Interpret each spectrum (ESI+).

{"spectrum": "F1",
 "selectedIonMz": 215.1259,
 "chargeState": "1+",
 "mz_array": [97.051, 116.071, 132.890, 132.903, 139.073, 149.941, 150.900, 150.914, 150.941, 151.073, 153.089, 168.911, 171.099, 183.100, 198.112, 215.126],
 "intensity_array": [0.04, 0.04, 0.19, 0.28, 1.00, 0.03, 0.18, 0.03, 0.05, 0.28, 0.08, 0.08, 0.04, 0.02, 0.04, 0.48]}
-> C7H15N6O2+; most likely C7H14N6O2 as [M+H]+. No structure assigned. RT = 0.7 min.
Ranked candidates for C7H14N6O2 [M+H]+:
- 2-N,2-N-bis(methoxymethyl)-1,3,5-triazine-2,4,6-triamine, COCN(COC)c1nc(N)nc(N)n1, p=30%
- 2-N,4-N-bis(methoxymethyl)-1,3,5-triazine-2,4,6-triamine, COCNc1nc(N)nc(NCOC)n1, p=30%
- not listed, p=40%

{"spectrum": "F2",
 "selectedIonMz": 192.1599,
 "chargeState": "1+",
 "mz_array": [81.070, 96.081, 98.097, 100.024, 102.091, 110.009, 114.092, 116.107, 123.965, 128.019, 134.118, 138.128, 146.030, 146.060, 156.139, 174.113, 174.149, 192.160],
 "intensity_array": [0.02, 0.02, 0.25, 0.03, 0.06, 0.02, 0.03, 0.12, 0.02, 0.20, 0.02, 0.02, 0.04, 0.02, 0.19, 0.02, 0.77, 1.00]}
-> [M+H]+ of C9H21NO3. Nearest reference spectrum Triisopropanolamine, CC(O)CN(CC(C)O)CC(C)O; the fit is partial, so an isomer is as likely. RT = 0.9 min.
Peak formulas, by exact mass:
- 81.070 C6H9+
- 96.081 C6H10N+ (C3H12O3 lost)
- 98.097 C6H12N+ (C3H10O3 lost)
- 114.092 C6H12NO+ (C3H10O2 lost)
- 116.107 C6H14NO+ (C3H8O2 lost)
- 138.128 C9H16N+ (3 H2O lost)
- 156.139 C9H18NO+ (2 H2O lost)
- 174.149 C9H20NO2+ (H2O lost)
- 192.160 C9H22NO3+ (precursor)

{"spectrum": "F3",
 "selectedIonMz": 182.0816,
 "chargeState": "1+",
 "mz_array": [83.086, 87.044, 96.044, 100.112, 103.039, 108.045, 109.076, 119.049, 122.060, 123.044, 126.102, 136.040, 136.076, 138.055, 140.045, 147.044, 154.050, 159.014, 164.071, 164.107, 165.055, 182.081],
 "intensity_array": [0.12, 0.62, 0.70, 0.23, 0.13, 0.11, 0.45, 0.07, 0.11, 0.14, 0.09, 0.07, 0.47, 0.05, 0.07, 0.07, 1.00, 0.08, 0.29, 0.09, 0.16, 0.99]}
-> C9H12NO3+; most likely C9H11NO3 as [M+H]+. No structure assigned. RT = 0.9 min.
Peak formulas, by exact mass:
- 83.086 C6H11+ (C3HNO3 lost)
- 87.044 C4H7O2+ (C5H5NO lost)
- 96.044 C5H6NO+ (C4H6O2 lost)
- 103.039 C4H7O3+ (C5H5N lost)
- 108.045 C6H6NO+ (C3H6O2 lost)
- 119.049 C8H7O+ (CH5NO2 lost)
- 122.060 C7H8NO+ (C2H4O2 lost)
- 123.044 C7H7O2+ (C2H5NO lost)
- 136.040 C7H6NO2+ (C2H6O lost)
- 136.076 C8H10NO+ (CH2O2 lost)
- 138.055 C7H8NO2+ (C2H4O lost)
- 147.044 C9H7O2+ (H2O + NH3 lost)
- 154.050 C7H8NO3+ (C2H4 lost)
- 164.071 C9H10NO2+ (H2O lost)
- 165.055 C9H9O3+ (NH3 lost)
- 182.081 C9H12NO3+ (precursor)
Ranked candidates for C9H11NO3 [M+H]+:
- Tyrosine, NC(Cc1ccc(O)cc1)C(=O)O, p=45%
- not listed, p=55%

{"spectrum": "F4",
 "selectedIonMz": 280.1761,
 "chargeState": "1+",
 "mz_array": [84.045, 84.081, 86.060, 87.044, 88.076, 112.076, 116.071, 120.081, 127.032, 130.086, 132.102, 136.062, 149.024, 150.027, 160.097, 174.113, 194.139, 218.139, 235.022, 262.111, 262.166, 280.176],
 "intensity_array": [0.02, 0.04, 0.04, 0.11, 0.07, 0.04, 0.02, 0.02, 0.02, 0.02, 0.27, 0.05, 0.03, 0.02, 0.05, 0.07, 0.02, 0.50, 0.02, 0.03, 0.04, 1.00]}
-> Precursor ion composition C12H26NO6+; no structure assigned. RT = 0.9 min.
Peak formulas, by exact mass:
- 84.081 C5H10N+
- 86.060 C4H8NO+
- 87.044 C4H7O2+
- 88.076 C4H10NO+
- 112.076 C6H10NO+
- 116.071 C5H10NO2+
- 132.102 C6H14NO2+
- 160.097 C7H14NO3+
- 174.113 C8H16NO3+
- 194.139 C8H20NO4+ (C4H6O2 lost)
- 218.139 C10H20NO4+ (C2H6O2 lost)
- 262.166 C12H24NO5+ (H2O lost)
- 280.176 C12H26NO6+ (precursor)

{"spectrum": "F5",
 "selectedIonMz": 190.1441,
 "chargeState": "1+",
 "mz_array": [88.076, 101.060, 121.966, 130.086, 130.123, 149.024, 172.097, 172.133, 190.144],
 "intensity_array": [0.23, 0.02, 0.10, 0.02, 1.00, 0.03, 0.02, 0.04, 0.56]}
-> The ion is C9H20NO3+. RT = 0.9 min.
Peak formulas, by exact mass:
- 88.076 C4H10NO+
- 130.123 C7H16NO+ (C2H4O2 lost)
- 190.144 C9H20NO3+ (precursor)

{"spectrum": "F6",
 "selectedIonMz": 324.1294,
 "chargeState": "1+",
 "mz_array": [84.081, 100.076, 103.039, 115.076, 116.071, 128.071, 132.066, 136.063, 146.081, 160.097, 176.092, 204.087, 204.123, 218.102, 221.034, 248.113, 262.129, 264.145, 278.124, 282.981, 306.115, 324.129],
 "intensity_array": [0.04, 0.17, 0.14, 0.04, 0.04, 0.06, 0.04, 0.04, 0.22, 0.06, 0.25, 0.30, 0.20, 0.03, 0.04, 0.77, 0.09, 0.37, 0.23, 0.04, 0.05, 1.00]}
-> C12H22NO9+; most likely C12H21NO9 as [M+H]+. No structure assigned. RT = 1.0 min.
Peak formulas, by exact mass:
- 84.081 C5H10N+
- 100.076 C5H10NO+
- 103.039 C4H7O3+
- 115.076 C6H11O2+
- 116.071 C5H10NO2+
- 128.071 C6H10NO2+
- 132.066 C5H10NO3+
- 146.081 C6H12NO3+
- 160.097 C7H14NO3+
- 176.092 C7H14NO4+
- 204.087 C8H14NO5+
- 204.123 C9H18NO4+
- 218.102 C9H16NO5+
- 248.113 C10H18NO6+ (C2H4O3 lost)
- 262.129 C11H20NO6+ (CH2O3 lost)
- 278.124 C11H20NO7+ (CH2O2 lost)
- 324.129 C12H22NO9+ (precursor)

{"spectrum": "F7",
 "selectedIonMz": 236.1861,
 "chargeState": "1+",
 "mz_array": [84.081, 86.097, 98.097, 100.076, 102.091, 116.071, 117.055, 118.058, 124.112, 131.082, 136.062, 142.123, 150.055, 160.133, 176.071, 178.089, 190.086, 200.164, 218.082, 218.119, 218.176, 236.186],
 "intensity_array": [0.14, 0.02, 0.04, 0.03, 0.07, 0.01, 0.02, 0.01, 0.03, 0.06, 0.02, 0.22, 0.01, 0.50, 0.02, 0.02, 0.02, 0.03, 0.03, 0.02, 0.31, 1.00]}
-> C11H26NO4+; most likely C11H25NO4 as [M+H]+. No structure assigned. Likely class: Organooxygen compounds. RT = 1.0 min.
Peak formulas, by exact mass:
- 84.081 C5H10N+
- 98.097 C6H12N+
- 100.076 C5H10NO+
- 102.091 C5H12NO+
- 124.112 C8H14N+
- 142.123 C8H16NO+ (C3H10O3 lost)
- 160.133 C8H18NO2+ (C3H8O2 lost)
- 200.164 C11H22NO2+ (2 H2O lost)
- 218.176 C11H24NO3+ (H2O lost)
- 236.186 C11H26NO4+ (precursor)

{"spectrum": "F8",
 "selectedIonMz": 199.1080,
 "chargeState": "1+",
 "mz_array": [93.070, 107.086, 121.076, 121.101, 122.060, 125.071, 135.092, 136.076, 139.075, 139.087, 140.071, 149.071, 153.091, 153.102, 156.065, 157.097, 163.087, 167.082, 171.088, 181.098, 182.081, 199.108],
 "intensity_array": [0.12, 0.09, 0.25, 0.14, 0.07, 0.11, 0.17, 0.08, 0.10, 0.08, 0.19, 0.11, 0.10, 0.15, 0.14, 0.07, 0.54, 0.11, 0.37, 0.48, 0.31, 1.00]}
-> C9H15N2O3+; most likely C9H14N2O3 as [M+H]+. No structure assigned. RT = 1.1 min.
Peak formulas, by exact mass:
- 93.070 C7H9+
- 107.086 C8H11+ (CH4N2O3 lost)
- 121.076 C7H9N2+ (C2H6O3 lost)
- 122.060 C7H8NO+ (C2H7NO2 lost)
- 125.071 C6H9N2O+ (C3H6O2 lost)
- 135.092 C8H11N2+ (CH2O2 + H2O lost)
- 136.076 C8H10NO+ (CH5NO2 lost)
- 139.075 C8H11O2+ (CH4N2O lost)
- 139.087 C7H11N2O+ (C2H4O2 lost)
- 140.071 C7H10NO2+ (C2H5NO lost)
- 149.071 C8H9N2O+ (CH6O2 lost)
- 153.102 C8H13N2O+ (CH2O2 lost)
- 157.097 C7H13N2O2+ (C2H2O lost)
- 163.087 C9H11N2O+ (2 H2O lost)
- 167.082 C8H11N2O2+ (CH4O lost)
- 181.098 C9H13N2O2+ (H2O lost)
- 182.081 C9H12NO3+ (NH3 lost)
- 199.108 C9H15N2O3+ (precursor)
Ranked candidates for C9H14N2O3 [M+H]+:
- 2-Methyl-3-(2',3',4'-trihydroxybutyl)pyrazine, Cc1nccnc1CC(O)C(O)CO, p=26%
- 4-(6-methylpyrazin-2-yl)butane-1,2,3-triol, Cc1cncc(CC(O)C(O)CO)n1, p=13%
- not listed, p=61%

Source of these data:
Source given for the study: environmental samples
Acquired on: Q Exactive
Run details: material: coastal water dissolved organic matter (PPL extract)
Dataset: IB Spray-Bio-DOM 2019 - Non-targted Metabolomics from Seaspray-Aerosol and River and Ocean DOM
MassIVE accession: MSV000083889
